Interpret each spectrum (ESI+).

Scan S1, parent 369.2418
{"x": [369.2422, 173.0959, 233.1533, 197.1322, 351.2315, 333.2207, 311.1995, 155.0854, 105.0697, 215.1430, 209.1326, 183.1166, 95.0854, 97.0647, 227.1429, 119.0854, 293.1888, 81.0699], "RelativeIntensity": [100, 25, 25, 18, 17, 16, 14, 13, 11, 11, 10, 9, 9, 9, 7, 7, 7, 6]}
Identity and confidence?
Composition C24H33O3+; not identified further. Eluted at 5.1 min.
Assigned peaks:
81.0699 = C6H9+
95.0854 = C7H11+
97.0647 = C6H9O+
105.0697 = C8H9+
119.0854 = C9H11+
155.0854 = C12H11+
173.0959 = C12H13O+
183.1166 = C14H15+
197.1322 = C15H17+
209.1326 = C16H17+
215.1430 = C15H19O+
227.1429 = C16H19O+
233.1533 = C15H21O2+
293.1888 = C21H25O+ loss of C3H8O2
311.1995 = C21H27O2+ loss of C3H6O
333.2207 = C24H29O+ loss of 2 H2O
351.2315 = C24H31O2+ loss of H2O
369.2422 = C24H33O3+ (precursor)

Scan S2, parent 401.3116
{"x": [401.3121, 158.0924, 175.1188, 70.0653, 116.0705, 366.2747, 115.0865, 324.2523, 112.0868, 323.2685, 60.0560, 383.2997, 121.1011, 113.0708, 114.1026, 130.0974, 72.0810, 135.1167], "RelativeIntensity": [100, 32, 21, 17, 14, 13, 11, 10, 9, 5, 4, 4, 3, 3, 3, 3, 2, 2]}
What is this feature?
Neutral formula C20H40N4O4 ([M+H]+); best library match 3-hydroxytetradecanoyl arginine, SMILES CCCCCCCCCCCC(O)CC(=O)NC(CCCNC(=N)N)C(=O)O. Branching and double-bond position are not determined by this spectrum. Eluted at 4.8 min.
Assigned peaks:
70.0653 = C4H8N+
72.0810 = C4H10N+
112.0868 = C5H10N3+
113.0708 = C5H9N2O+
114.1026 = C5H12N3+
115.0865 = C5H11N2O+
116.0705 = C5H10NO2+
130.0974 = C5H12N3O+
158.0924 = C6H12N3O2+
175.1188 = C6H15N4O2+
323.2685 = C19H35N2O2+ loss of CH6N2O2
324.2523 = C19H34NO3+ loss of CH7N3O
366.2747 = C20H36N3O3+ loss of H2O + NH3
383.2997 = C20H39N4O3+ loss of H2O
401.3121 = C20H41N4O4+ (precursor)

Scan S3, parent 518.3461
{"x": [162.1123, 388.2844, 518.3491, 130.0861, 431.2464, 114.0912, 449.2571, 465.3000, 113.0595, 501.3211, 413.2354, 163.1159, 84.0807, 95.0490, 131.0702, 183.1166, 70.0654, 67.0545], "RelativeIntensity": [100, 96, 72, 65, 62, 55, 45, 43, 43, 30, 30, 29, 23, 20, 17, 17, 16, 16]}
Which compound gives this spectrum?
Tentative composition C30H48NO6+. Eluted at 5.0 min.
Assigned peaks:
67.0545 = C5H7+
70.0654 = C4H8N+
84.0807 = C5H10N+
95.0490 = C6H7O+
113.0595 = C6H9O2+
114.0912 = C6H12NO+
130.0861 = C6H12NO2+
131.0702 = C6H11O3+
162.1123 = C7H16NO3+
183.1166 = C14H15+
388.2844 = C24H38NO3+
465.3000 = C30H41O4+ loss of 2 H2O + NH3
501.3211 = C30H45O6+ loss of NH3
518.3491 = C30H48NO6+ (precursor)

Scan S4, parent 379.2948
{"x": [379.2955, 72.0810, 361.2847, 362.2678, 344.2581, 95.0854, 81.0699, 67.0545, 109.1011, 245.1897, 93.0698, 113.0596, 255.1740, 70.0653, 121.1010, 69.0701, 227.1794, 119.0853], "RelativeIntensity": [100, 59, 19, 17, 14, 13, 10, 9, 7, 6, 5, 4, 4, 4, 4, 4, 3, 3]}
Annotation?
Composition C22H39N2O3+; not identified further. Eluted at 4.9 min.
Assigned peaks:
67.0545 = C5H7+
69.0701 = C5H9+
70.0653 = C4H8N+
72.0810 = C4H10N+
81.0699 = C6H9+
93.0698 = C7H9+
95.0854 = C7H11+
109.1011 = C8H13+
113.0596 = C6H9O2+
119.0853 = C9H11+
121.1010 = C9H13+
245.1897 = C17H25O+
344.2581 = C22H34NO2+ loss of H2O + NH3
361.2847 = C22H37N2O2+ loss of H2O
362.2678 = C22H36NO3+ loss of NH3
379.2955 = C22H39N2O3+ (precursor)

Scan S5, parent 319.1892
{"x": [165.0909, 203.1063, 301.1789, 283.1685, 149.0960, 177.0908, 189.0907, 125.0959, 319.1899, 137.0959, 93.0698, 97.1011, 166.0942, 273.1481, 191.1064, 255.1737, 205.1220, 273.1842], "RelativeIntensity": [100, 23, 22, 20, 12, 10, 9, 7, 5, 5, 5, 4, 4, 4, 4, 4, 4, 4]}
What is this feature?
Composition C19H27O4+; not identified further. Eluted at 4.9 min.
Assigned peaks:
93.0698 = C7H9+
97.1011 = C7H13+
125.0959 = C8H13O+
137.0959 = C9H13O+
149.0960 = C10H13O+
165.0909 = C10H13O2+
177.0908 = C11H13O2+
189.0907 = C12H13O2+
191.1064 = C12H15O2+
203.1063 = C13H15O2+
255.1737 = C18H23O+ loss of CH2O2 + H2O
273.1481 = C17H21O3+ loss of C2H6O
283.1685 = C19H23O2+ loss of 2 H2O
301.1789 = C19H25O3+ loss of H2O
319.1899 = C19H27O4+ (precursor)

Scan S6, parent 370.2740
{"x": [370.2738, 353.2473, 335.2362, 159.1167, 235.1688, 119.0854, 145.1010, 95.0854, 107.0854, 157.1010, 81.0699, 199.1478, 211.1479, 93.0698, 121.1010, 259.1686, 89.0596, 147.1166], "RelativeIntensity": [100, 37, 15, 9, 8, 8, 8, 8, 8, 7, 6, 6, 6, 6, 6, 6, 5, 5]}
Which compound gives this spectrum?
Tentative composition C24H36NO2+. Eluted at 4.8 min.
Assigned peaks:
81.0699 = C6H9+
93.0698 = C7H9+
95.0854 = C7H11+
107.0854 = C8H11+
119.0854 = C9H11+
121.1010 = C9H13+
145.1010 = C11H13+
147.1166 = C11H15+
157.1010 = C12H13+
159.1167 = C12H15+
199.1478 = C15H19+
211.1479 = C16H19+
235.1688 = C15H23O2+
259.1686 = C17H23O2+
335.2362 = C24H31O+ loss of H2O + NH3
353.2473 = C24H33O2+ loss of NH3
370.2738 = C24H36NO2+ (precursor)

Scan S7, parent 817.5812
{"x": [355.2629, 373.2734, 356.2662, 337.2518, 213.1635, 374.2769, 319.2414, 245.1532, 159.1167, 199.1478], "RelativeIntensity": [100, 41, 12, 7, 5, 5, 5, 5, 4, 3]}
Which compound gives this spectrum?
Composition C48H81O10+; not identified further. Eluted at 4.9 min.
Assigned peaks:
159.1167 = C12H15+
213.1635 = C16H21+
245.1532 = C16H21O2+
319.2414 = C24H31+
337.2518 = C24H33O+
355.2629 = C24H35O2+
373.2734 = C24H37O3+
Chance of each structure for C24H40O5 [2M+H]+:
0.30 Muricholic acid, CC(CCC(=O)O)C1CCC2C3C(O)C(O)C4CC(O)CCC4(C)C3CCC12C
0.70 other

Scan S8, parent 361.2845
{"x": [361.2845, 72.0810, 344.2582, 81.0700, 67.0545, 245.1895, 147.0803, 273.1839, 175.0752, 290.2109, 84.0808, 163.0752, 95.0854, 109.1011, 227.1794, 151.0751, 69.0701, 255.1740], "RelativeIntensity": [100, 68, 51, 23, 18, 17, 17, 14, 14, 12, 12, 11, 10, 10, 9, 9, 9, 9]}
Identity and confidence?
Composition C22H37N2O2+; not identified further. Eluted at 5.0 min.
Assigned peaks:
67.0545 = C5H7+
69.0701 = C5H9+
72.0810 = C4H10N+
81.0700 = C6H9+
84.0808 = C5H10N+
95.0854 = C7H11+
109.1011 = C8H13+
147.0803 = C10H11O+
151.0751 = C9H11O2+
163.0752 = C10H11O2+
175.0752 = C11H11O2+
227.1794 = C17H23+
245.1895 = C17H25O+
273.1839 = C18H25O2+ loss of C4H12N2
290.2109 = C18H28NO2+ loss of C4H9N
344.2582 = C22H34NO2+ loss of NH3
361.2845 = C22H37N2O2+ (precursor)

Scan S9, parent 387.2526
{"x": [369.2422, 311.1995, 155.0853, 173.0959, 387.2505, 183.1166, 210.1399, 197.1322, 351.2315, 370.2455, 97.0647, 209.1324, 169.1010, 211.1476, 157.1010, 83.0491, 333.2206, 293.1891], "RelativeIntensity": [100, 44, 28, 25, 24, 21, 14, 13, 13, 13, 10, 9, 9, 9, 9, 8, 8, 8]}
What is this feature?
Composition C24H35O4+; not identified further. Eluted at 5.1 min.
Assigned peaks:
83.0491 = C5H7O+
97.0647 = C6H9O+
155.0853 = C12H11+
157.1010 = C12H13+
169.1010 = C13H13+
173.0959 = C12H13O+
183.1166 = C14H15+
197.1322 = C15H17+
209.1324 = C16H17+
210.1399 = C16H18+•
211.1476 = C16H19+
293.1891 = C21H25O+ loss of C3H10O3
311.1995 = C21H27O2+ loss of C3H8O2
333.2206 = C24H29O+ loss of 3 H2O
351.2315 = C24H31O2+ loss of 2 H2O
369.2422 = C24H33O3+ loss of H2O
387.2505 = C24H35O4+ (precursor)

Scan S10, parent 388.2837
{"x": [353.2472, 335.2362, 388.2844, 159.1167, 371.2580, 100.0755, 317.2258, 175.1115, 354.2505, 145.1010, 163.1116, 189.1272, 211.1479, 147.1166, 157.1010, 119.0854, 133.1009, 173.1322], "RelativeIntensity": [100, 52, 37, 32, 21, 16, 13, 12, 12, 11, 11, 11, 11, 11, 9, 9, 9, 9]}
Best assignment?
Composition C24H38NO3+; not identified further. Class: Steroids and steroid derivatives. Eluted at 4.9 min.
Assigned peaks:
100.0755 = C5H10NO+
119.0854 = C9H11+
145.1010 = C11H13+
147.1166 = C11H15+
157.1010 = C12H13+
159.1167 = C12H15+
163.1116 = C11H15O+
173.1322 = C13H17+
175.1115 = C12H15O+
189.1272 = C13H17O+
211.1479 = C16H19+
317.2258 = C24H29+ loss of H9NO3
335.2362 = C24H31O+ loss of 2 H2O + NH3
353.2472 = C24H33O2+ loss of H2O + NH3
371.2580 = C24H35O3+ loss of NH3
388.2844 = C24H38NO3+ (precursor)

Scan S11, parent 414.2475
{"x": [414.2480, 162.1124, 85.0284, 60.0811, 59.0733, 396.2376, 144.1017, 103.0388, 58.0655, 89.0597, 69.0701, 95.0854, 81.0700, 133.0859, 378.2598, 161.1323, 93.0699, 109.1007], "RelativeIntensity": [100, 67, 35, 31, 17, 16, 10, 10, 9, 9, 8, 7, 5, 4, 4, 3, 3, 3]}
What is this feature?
Likely formula C21H35NO7 ([M+H]+, ion C21H36NO7+). Eluted at 4.9 min.
Assigned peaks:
58.0655 = C3H8N+
60.0811 = C3H10N+
69.0701 = C5H9+
81.0700 = C6H9+
85.0284 = C4H5O2+
89.0597 = C4H9O2+
93.0699 = C7H9+
95.0854 = C7H11+
103.0388 = C4H7O3+
109.1007 = C8H13+
144.1017 = C7H14NO2+
161.1323 = C12H17+
162.1124 = C7H16NO3+
396.2376 = C21H34NO6+ loss of H2O
414.2480 = C21H36NO7+ (precursor)

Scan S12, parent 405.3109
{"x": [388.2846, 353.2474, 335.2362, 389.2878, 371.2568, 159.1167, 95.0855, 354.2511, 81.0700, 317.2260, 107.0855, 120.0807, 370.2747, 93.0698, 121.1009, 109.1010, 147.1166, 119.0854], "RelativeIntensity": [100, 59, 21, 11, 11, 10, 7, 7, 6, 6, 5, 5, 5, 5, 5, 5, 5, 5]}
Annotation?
Composition C24H41N2O3+; not identified further. Eluted at 4.9 min.
Assigned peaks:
81.0700 = C6H9+
93.0698 = C7H9+
95.0855 = C7H11+
107.0855 = C8H11+
109.1010 = C8H13+
119.0854 = C9H11+
120.0807 = C8H10N+
121.1009 = C9H13+
147.1166 = C11H15+
159.1167 = C12H15+
370.2747 = C24H36NO2+ loss of H2O + NH3
388.2846 = C24H38NO3+ loss of NH3

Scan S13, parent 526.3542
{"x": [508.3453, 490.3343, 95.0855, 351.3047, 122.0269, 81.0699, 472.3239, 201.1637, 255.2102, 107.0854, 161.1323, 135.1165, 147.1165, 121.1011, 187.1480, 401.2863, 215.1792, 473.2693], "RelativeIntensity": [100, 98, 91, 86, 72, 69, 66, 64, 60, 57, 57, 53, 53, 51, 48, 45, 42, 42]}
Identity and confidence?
Likely formula C29H51NO5S ([M+H]+, ion C29H52NO5S+). Class: Steroids and steroid derivatives. Eluted at 5.0 min.
Assigned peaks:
81.0699 = C6H9+
95.0855 = C7H11+
107.0854 = C8H11+
121.1011 = C9H13+
122.0269 = C3H8NO2S+
135.1165 = C10H15+
147.1165 = C11H15+
161.1323 = C12H17+
187.1480 = C14H19+
201.1637 = C15H21+
215.1792 = C16H23+
255.2102 = C19H27+
351.3047 = C26H39+
401.2863 = C26H41OS+
472.3239 = C29H46NO2S+ loss of 3 H2O
490.3343 = C29H48NO3S+ loss of 2 H2O
508.3453 = C29H50NO4S+ loss of H2O

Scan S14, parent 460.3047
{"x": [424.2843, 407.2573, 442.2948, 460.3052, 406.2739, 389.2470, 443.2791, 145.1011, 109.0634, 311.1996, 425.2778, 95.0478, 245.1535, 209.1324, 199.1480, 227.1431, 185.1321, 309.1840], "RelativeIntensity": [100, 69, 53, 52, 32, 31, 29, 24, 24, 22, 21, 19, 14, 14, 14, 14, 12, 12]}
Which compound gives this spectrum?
Composition C27H42NO5+; not identified further. Eluted at 4.9 min.
Assigned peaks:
145.1011 = C11H13+
185.1321 = C14H17+
199.1480 = C15H19+
209.1324 = C16H17+
227.1431 = C16H19O+
245.1535 = C16H21O2+
311.1996 = C21H27O2+
389.2470 = C27H33O2+ loss of H9NO3
406.2739 = C27H36NO2+ loss of 3 H2O
407.2573 = C27H35O3+ loss of 2 H2O + NH3
424.2843 = C27H38NO3+ loss of 2 H2O
442.2948 = C27H40NO4+ loss of H2O
443.2791 = C27H39O5+ loss of NH3
460.3052 = C27H42NO5+ (precursor)

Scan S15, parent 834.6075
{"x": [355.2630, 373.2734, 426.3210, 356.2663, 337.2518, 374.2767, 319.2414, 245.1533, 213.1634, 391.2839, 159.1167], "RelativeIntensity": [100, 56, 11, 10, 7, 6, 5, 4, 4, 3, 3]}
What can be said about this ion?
Composition C48H84NO10+; not identified further. Eluted at 4.9 min.
Assigned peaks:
213.1634 = C16H21+
245.1533 = C16H21O2+
319.2414 = C24H31+
337.2518 = C24H33O+
355.2630 = C24H35O2+
373.2734 = C24H37O3+
426.3210 = C24H44NO5+

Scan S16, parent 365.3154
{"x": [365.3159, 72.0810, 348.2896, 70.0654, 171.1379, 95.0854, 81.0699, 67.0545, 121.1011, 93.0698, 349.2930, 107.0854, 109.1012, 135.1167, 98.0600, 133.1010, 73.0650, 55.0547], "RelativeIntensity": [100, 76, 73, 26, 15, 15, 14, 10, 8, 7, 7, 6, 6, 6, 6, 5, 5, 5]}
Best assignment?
Composition C22H41N2O2+; not identified further. Eluted at 5.1 min.
Assigned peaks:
55.0547 = C4H7+
67.0545 = C5H7+
70.0654 = C4H8N+
72.0810 = C4H10N+
73.0650 = C4H9O+
81.0699 = C6H9+
93.0698 = C7H9+
95.0854 = C7H11+
98.0600 = C5H8NO+
107.0854 = C8H11+
109.1012 = C8H13+
121.1011 = C9H13+
135.1167 = C10H15+
171.1379 = C10H19O2+
348.2896 = C22H38NO2+ loss of NH3
365.3159 = C22H41N2O2+ (precursor)

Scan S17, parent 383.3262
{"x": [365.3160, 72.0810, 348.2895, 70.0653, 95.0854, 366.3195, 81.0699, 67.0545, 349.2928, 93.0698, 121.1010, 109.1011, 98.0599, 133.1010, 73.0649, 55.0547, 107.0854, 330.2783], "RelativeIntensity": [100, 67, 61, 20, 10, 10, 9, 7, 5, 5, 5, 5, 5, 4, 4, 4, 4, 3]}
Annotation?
Likely formula C22H42N2O3 ([M+H]+, ion C22H43N2O3+). Eluted at 5.0 min.
Assigned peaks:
67.0545 = C5H7+
70.0653 = C4H8N+
72.0810 = C4H10N+
73.0649 = C4H9O+
81.0699 = C6H9+
93.0698 = C7H9+
95.0854 = C7H11+
98.0599 = C5H8NO+
109.1011 = C8H13+
121.1010 = C9H13+
348.2895 = C22H38NO2+ loss of H2O + NH3
365.3160 = C22H41N2O2+ loss of H2O

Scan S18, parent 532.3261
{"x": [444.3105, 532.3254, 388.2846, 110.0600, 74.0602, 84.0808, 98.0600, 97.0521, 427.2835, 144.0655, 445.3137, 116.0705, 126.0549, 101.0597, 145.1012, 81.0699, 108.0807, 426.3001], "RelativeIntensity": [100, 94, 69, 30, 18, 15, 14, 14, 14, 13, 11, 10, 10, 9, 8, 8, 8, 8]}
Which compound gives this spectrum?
Tentative composition C30H46NO7+. Eluted at 5.1 min.
Assigned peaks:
74.0602 = C3H8NO+
81.0699 = C6H9+
84.0808 = C5H10N+
98.0600 = C5H8NO+
101.0597 = C5H9O2+
108.0807 = C7H10N+
110.0600 = C6H8NO+
116.0705 = C5H10NO2+
126.0549 = C6H8NO2+
144.0655 = C6H10NO3+
145.1012 = C11H13+
388.2846 = C24H38NO3+
426.3001 = C27H40NO3+
427.2835 = C27H39O4+
444.3105 = C27H42NO4+ loss of C3H4O3
532.3254 = C30H46NO7+ (precursor)

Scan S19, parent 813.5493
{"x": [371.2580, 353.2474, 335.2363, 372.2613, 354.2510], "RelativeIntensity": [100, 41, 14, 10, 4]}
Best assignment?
Composition C48H77O10+; not identified further. Eluted at 4.9 min.
Assigned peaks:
335.2363 = C24H31O+
353.2474 = C24H33O2+
371.2580 = C24H35O3+
Chance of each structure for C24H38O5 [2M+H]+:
0.30 7-Ketodeoxycholic acid, CC(CCC(=O)O)C1CCC2C3C(=O)CC4CC(O)CCC4(C)C3CC(O)C12C
0.70 other

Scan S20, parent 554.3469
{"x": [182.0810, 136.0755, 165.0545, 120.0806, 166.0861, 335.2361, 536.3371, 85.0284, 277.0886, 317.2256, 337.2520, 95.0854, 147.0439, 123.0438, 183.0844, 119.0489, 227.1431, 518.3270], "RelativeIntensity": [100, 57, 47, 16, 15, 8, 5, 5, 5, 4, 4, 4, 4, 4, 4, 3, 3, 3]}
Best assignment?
Composition C33H48NO6+; not identified further. Eluted at 5.0 min.
Assigned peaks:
85.0284 = C4H5O2+
120.0806 = C8H10N+
136.0755 = C8H10NO+
165.0545 = C9H9O3+
166.0861 = C9H12NO2+
182.0810 = C9H12NO3+
317.2256 = C24H29+
335.2361 = C24H31O+
337.2520 = C24H33O+
536.3371 = C33H46NO5+ loss of H2O

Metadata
Organism or sample type: Homo sapiens
MS platform: Q Exactive
Study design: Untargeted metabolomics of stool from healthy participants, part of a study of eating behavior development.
Clinical group: healthy
Material: stool
Method: C18 RP-UHPLC, Q Exactive, positive mode
Extract: ethanol-water (9:1)
Study: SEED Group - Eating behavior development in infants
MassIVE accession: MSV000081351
